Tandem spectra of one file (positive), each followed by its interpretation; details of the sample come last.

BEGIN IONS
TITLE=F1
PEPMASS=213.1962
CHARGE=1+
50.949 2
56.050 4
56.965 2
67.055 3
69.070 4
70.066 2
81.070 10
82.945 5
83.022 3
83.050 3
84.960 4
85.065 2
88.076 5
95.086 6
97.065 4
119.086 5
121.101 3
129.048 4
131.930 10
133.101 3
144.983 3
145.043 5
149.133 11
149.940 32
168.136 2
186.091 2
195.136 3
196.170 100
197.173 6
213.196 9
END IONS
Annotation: Ion C12H25N2O+, likely [M+H]+ of C12H24N2O; structure open. It comes off at 2.4 min.
Fragment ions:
- 56.050: C3H6N+ loss of C9H19NO
- 81.070: C6H9+ loss of C6H16N2O
- 88.076: C4H10NO+ loss of C8H15N
- 95.086: C7H11+ loss of C5H14N2O
- 149.133: C11H17+ loss of CH8N2O
- 196.170: C12H22NO+ loss of NH3
- 213.196: C12H25N2O+ (precursor)

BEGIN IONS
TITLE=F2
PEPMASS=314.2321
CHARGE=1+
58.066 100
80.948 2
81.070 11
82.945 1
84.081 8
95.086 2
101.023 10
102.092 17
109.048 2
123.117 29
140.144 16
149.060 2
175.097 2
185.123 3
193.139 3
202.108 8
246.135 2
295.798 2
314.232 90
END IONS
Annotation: Ion formula C17H32NO4+; adduct and structure open. Likely class: Fatty Acyls. It comes off at 2.7 min.
Fragment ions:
- 58.066: C3H8N+
- 81.070: C6H9+
- 84.081: C5H10N+
- 101.023: C4H5O3+
- 102.092: C5H12NO+
- 123.117: C9H15+ loss of C8H17NO4
- 140.144: C9H18N+ loss of C8H14O4
- 202.108: C9H16NO4+ loss of C8H16
- 314.232: C17H32NO4+ (precursor)

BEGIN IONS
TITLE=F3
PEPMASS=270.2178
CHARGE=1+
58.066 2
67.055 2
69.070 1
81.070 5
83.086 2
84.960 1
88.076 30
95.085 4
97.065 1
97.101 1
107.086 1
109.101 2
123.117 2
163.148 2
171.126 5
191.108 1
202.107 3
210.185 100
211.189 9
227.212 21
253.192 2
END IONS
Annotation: Ion C14H28N3O2+, likely [M+H]+ of C14H27N3O2; structure open. It comes off at 2.5 min.
Fragment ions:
- 81.070: C6H9+ loss of C8H19N3O2
- 88.076: C4H10NO+ loss of C10H18N2O
- 95.085: C7H11+ loss of C7H17N3O2
- 210.185: C13H24NO+ loss of CH4N2O
- 227.212: C13H27N2O+ loss of HNCO

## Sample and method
Source given for the study: environmental samples
Acquired on: Q Exactive
Preparation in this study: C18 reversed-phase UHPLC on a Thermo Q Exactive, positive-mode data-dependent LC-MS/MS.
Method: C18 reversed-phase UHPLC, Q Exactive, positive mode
Data set: EMP 500 Metabolomics
MassIVE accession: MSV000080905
